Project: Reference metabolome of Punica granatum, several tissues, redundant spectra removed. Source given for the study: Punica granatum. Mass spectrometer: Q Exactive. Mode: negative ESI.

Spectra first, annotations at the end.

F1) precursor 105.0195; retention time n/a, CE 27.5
105.0194	100	precursor
72.9932	82	C2HO3- (CH4O lost)
59.0139	28	C2H3O2- (CH2O2 lost)
75.0088	25	C2H3O3- (CH2O lost)
F2) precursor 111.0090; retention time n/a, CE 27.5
83.0140	100	C4H3O2- (CO lost)
111.0089	89	precursor
55.0189	47	C3H3O- (C2O2 lost)
78.9592	39
67.0190	31	C4H3O- (CO2 lost)
71.0138	11
71.0096	9
84.0176	6
56.9215	3
F3) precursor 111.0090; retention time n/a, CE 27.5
111.0089	100	precursor
67.0190	79	C4H3O- (CO2 lost)
78.9591	64
83.0140	22	C4H3O2- (CO lost)
55.0188	9	C3H3O- (C2O2 lost)
68.0223	4
62.0245	2
F4) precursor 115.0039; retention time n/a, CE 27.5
71.0139	100	C3H3O2- (CO2 lost)
115.0036	7	precursor
F5) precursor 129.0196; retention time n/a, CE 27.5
85.0296	100	C4H5O2- (CO2 lost)
88.0406	87
67.0190	55	C4H3O- (CH2O3 lost)
57.0346	33	C3H5O- (C2O3 lost)
129.0195	28	precursor
101.0244	15	C4H5O3- (CO lost)
58.0297	15
71.0137	11	C3H3O2- (C2H2O2 lost)
55.0187	7	C3H3O- (C2H2O3 lost)
110.1296	5
83.0136	4	C4H3O2- (CH2O2 lost)
F6) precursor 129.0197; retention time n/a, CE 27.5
85.0296	100	C4H5O2- (CO2 lost)
67.0191	38	C4H3O- (CH2O3 lost)
88.0406	34
57.0345	20	C3H5O- (C2O3 lost)
129.0195	19	precursor
101.0247	9	C4H5O3- (CO lost)
55.0188	7	C3H3O- (C2H2O3 lost)
72.9932	6	C2HO3- (C3H4O lost)
73.0296	6	C3H5O2- (C2O2 lost)
68.9983	5	C3HO2- (C2H4O2 lost)
58.0299	4
86.0330	4
60.9181	3
77.9236	3
F7) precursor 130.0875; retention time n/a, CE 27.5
130.0876	100	precursor
85.0296	25	C4H5O2- (C2H7N lost)
87.0452	17	C4H7O2- (C2H5N lost)
73.0295	15	C3H5O2- (C3H7N lost)
71.0138	11	C3H3O2- (C3H9N lost)
57.0345	9	C3H5O- (C3H7NO lost)
68.9983	7	C3HO2- (C3H11N lost)
85.0660	6	C5H9O- (CH3NO lost)
59.0138	4	C2H3O2- (C4H9N lost)
113.0247	4
101.0246	3
69.0347	2	C4H5O- (C2H7NO lost)
58.0297	2	C2H4NO- (C4H8O lost)
72.9932	2
F8) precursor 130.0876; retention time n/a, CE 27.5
130.0876	100	precursor
85.0298	5	C4H5O2- (C2H7N lost)
88.0407	5	C3H6NO2- (C3H6 lost)
73.0297	4	C3H5O2- (C3H7N lost)
87.0451	3	C4H7O2- (C2H5N lost)
57.0345	1	C3H5O- (C3H7NO lost)
108.9376	1
F9) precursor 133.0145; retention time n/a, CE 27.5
115.0039	100	C4H3O4- (H2O lost)
71.0139	79	C3H3O2- (CH2O3 lost)
133.0144	21	precursor
72.9931	19	C2HO3- (C2H4O2 lost)
89.0244	8	C3H5O3- (CO2 lost)
116.0072	3
F10) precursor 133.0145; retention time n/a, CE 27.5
115.0039	100	C4H3O4- (H2O lost)
71.0139	92	C3H3O2- (CH2O3 lost)
72.9931	22	C2HO3- (C2H4O2 lost)
133.0144	21	precursor
89.0245	8	C3H5O3- (CO2 lost)
87.0089	7	C3H3O3- (CH2O2 lost)
F11) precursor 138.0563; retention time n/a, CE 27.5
138.0563	100	precursor
123.0329	71	C6H5NO2-•
111.0090	11
108.0218	3
83.0140	3
124.0360	3
122.0249	2
67.0190	2
F12) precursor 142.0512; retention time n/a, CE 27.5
100.0406	100	C4H6NO2- (C2H2O lost)
58.0298	17	C2H4NO- (C4H4O2 lost)
71.0139	10	C3H3O2- (C3H5NO lost)
98.0611	9	C5H8NO- (CO2 lost)
124.9881	9
112.9881	7
142.0509	6	precursor
53.0029	5	C3HO- (C3H7NO2 lost)
96.9930	3
F13) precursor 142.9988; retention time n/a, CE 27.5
142.9987	100	precursor
124.9881	61
71.0138	38	C3H3O2- (C2O3 lost)
112.9882	37	C4HO4- (CH2O lost)
96.9934	22	C4HO3- (CH2O2 lost)
53.0032	21	C3HO- (C2H2O4 lost)
140.9831	12
87.0087	7	C3H3O3- (C2O2 lost)
80.9984	7	C4HO2- (CH2O3 lost)
59.0138	5	C2H3O2- (C3O3 lost)
115.0042	5	C4H3O4- (CO lost)
87.9127	4
139.9270	4
F14) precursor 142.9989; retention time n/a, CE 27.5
142.9988	100	precursor
124.9882	56
71.0139	40	C3H3O2- (C2O3 lost)
112.9883	34	C4HO4- (CH2O lost)
96.9935	23	C4HO3- (CH2O2 lost)
53.0032	21	C3HO- (C2H2O4 lost)
140.9831	13
87.0088	9	C3H3O3- (C2O2 lost)
80.9982	6	C4HO2- (CH2O3 lost)
68.9981	5	C3HO2- (C2H2O3 lost)
117.1322	5
59.0139	4	C2H3O2- (C3O3 lost)
115.0039	3	C4H3O4- (CO lost)
F15) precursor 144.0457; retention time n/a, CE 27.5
144.0457	100	precursor
102.0348	2	C7H4N- (C2H2O lost)
69.9632	1
65.9983	1	C3NO- (C6H6 lost)
116.0510	1	C8H6N- (CO lost)
69.9673	1
F16) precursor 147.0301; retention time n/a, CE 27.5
87.0089	100	C3H3O3- (C2H4O2 lost)
85.0296	78	C4H5O2- (CH2O3 lost)
129.0196	38	C5H5O4- (H2O lost)
57.0346	35	C3H5O- (C2H2O4 lost)
147.0301	33	precursor
103.0404	16	C4H7O3- (CO2 lost)
101.0244	14	C4H5O3- (CH2O2 lost)
71.0139	8
59.0139	7	C2H3O2- acetate or sugar cross-ring ion
F17) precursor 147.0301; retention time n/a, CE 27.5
87.0089	100	C3H3O3- (C2H4O2 lost)
85.0296	78	C4H5O2- (CH2O3 lost)
129.0196	38	C5H5O4- (H2O lost)
57.0346	35	C3H5O- (C2H2O4 lost)
147.0301	33	precursor
103.0404	16	C4H7O3- (CO2 lost)
101.0244	14	C4H5O3- (CH2O2 lost)
71.0139	8
59.0139	7	C2H3O2- acetate or sugar cross-ring ion
F18) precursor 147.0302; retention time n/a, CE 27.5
71.0139	100	C3H3O2- (C2H4O3 lost)
72.9933	54	C2HO3- (C3H6O2 lost)
101.0611	27
85.0297	20	C4H5O2- (CH2O3 lost)
59.0138	20	C2H3O2- (C3H4O3 lost)
71.0504	18
57.0345	18	C3H5O- (C2H2O4 lost)
129.0197	18	C5H5O4- (H2O lost)
87.0089	15	C3H3O3- (C2H4O2 lost)
71.0346	15
101.0247	8	C4H5O3- (CH2O2 lost)
90.0207	6
99.8837	6
F19) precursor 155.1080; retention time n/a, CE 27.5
155.1080	100	precursor
55.0189	11	C3H3O-
83.0139	11	C4H3O2- (C5H12 lost)
111.0450	8	C6H7O2- (C3H8 lost)
111.0090	8
114.0562	7
127.0038	5
67.0189	5	C4H3O- (C5H12O lost)
140.0118	4
137.0248	3
83.0500	3	C5H7O- (C4H8O lost)
65.0032	2	C4HO- (C5H14O lost)
93.0347	2	C6H5O- (C3H10O lost)
68.9983	2	C3HO2- (C6H14 lost)
F20) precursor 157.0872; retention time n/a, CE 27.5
157.0872	100	precursor
127.0767	49	C7H11O2- (CH2O lost)
139.0766	32	C8H11O2- (H2O lost)
59.0139	20	C2H3O2- (C6H10O lost)
71.0139	18	C3H3O2- (C5H10O lost)
127.0039	11
109.0661	11	C7H9O- (CH4O2 lost)
111.0817	5	C7H11O- (CH2O2 lost)
69.0346	3	C4H5O- (C4H8O2 lost)
69.9617	3
69.9655	3
113.0974	3	C7H13O- (CO2 lost)
67.0553	2	C5H7- (C3H6O3 lost)
85.0294	2	C4H5O2- (C4H8O lost)

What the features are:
F1 (105.0195): Ion formula C3H5O4-; adduct and structure open.
F2 (111.0090): Ion C5H3O3-, likely [M-H]- of C5H4O3; structure open.
Candidates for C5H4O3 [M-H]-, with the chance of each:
- 3-hydroxy-2H-pyran-2-one, O=c1occcc1O 0.30
- 5-hydroxyfuran-2-carbaldehyde, O=Cc1ccc(O)o1 0.11
- 3-hydroxyfuran-2-carbaldehyde, O=Cc1occc1O 0.06
- 5-hydroxypyran-2-one, O=c1ccc(O)co1 0.05
- 5-hydroxycyclopent-3-ene-1,2-dione, O=C1C=CC(O)C1=O (in silico) 0.03
- other 0.45
F3 (111.0090): Ion C5H3O3-, likely [M-H]- of C5H4O3; structure open.
Candidates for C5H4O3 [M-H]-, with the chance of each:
- O=C1C=CC(=CO)O1 (in silico) 0.14
- 3-hydroxy-2H-pyran-2-one, O=c1occcc1O 0.08
- Citraconic anhydride, CC1=CC(=O)OC1=O 0.05
- other 0.73
F4 (115.0039): Ion C4H3O4-, likely [M-H]- of C4H4O4; structure open.
Candidates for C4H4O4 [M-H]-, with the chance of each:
- Fumaric acid, O=C(O)C=CC(=O)O 0.31
- 3-hydroxy-4-oxobut-2-enoic acid, O=CC(O)=CC(=O)O 0.11
- other 0.58
F5 (129.0196): Ion C5H5O4-, likely [M-H]- of C5H6O4; structure open.
Candidates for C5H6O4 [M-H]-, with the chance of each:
- 3-hydroxy-2,3-dihydrofuran-5-carboxylic acid, O=C(O)C1=CC(O)CO1 0.21
- 4-(hydroxymethyl)-3,6-dioxabicyclo[3.1.0]hexan-2-one, O=C1OC(CO)C2OC12 0.10
- 5-hydroxy-3,7-dioxabicyclo[4.1.0]heptan-2-one, O=C1OCC(O)C2OC12 0.05
- other 0.64
F6 (129.0197): Ion C5H5O4-, likely [M-H]- of C5H6O4; structure open.
Candidates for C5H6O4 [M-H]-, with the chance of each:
- 3-hydroxy-2,3-dihydrofuran-5-carboxylic acid, O=C(O)C1=CC(O)CO1 0.21
- 4-(hydroxymethyl)-3,6-dioxabicyclo[3.1.0]hexan-2-one, O=C1OC(CO)C2OC12 0.10
- 5-hydroxy-3,7-dioxabicyclo[4.1.0]heptan-2-one, O=C1OCC(O)C2OC12 0.05
- other 0.64
F7 (130.0875): Ion C6H12NO2-, likely [M-H]- of C6H13NO2; structure open.
Candidates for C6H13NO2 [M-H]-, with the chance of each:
- 2-(propan-2-ylamino)propanoic acid, CC(C)NC(C)C(=O)O 0.28
- 2-(propylamino)propanoic acid, CCCNC(C)C(=O)O 0.07
- other 0.65
F8 (130.0876): Ion C6H12NO2-, likely [M-H]- of C6H13NO2; structure open.
Candidates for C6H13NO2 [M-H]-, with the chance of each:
- 2-(propan-2-ylamino)propanoic acid, CC(C)NC(C)C(=O)O 0.28
- 2-(propylamino)propanoic acid, CCCNC(C)C(=O)O 0.07
- other 0.65
F9 (133.0145): Ion formula C4H5O5-; adduct and structure open.
F10 (133.0145): Ion formula C4H5O5-; adduct and structure open. Likely class: Hydroxy acids and derivatives.
F11 (138.0563): Ion C7H8NO2-, likely [M-H]- of C7H9NO2; structure open.
F12 (142.0512): Ion C6H8NO3-, likely [M-H]- of C6H9NO3; structure open.
Candidates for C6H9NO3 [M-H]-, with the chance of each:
- 1-acetylazetidine-2-carboxylic acid, CC(=O)N1CCC1C(=O)O 0.16
- 2-acetamidobut-2-enoic acid, CC=C(NC(C)=O)C(=O)O 0.08
- 1-acetamidocyclopropane-1-carboxylic acid, CC(=O)NC1(C(=O)O)CC1 0.03
- other 0.73
F13 (142.9988): Ion formula C5H3O5-; adduct and structure open.
F14 (142.9989): Ion formula C5H3O5-; adduct and structure open.
F15 (144.0457): Ion C9H6NO-, likely [M-H]- of C9H7NO; structure open.
Candidates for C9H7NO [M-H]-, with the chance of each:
- 2-Hydroxyquinoline, O=c1ccc2ccccc2[nH]1 0.11
- Benzoylacetonitrile, N#CCC(=O)c1ccccc1 0.03
- other 0.86
F16 (147.0301): Putatively Citramalic acid (C5H8O5, [M-H]-): CC(O)(CC(=O)O)C(=O)O
F17 (147.0301): [M-H]- of Citramalic acid (C5H8O5); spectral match. CC(O)(CC(=O)O)C(=O)O. (Lipids and lipid-like molecules > Fatty Acyls)
F18 (147.0302): Ion formula C5H7O5-; adduct and structure open.
F19 (155.1080): Ion C9H15O2-, likely [M-H]- of C9H16O2; structure open.
F20 (157.0872): Ion formula C8H13O3-; adduct and structure open.
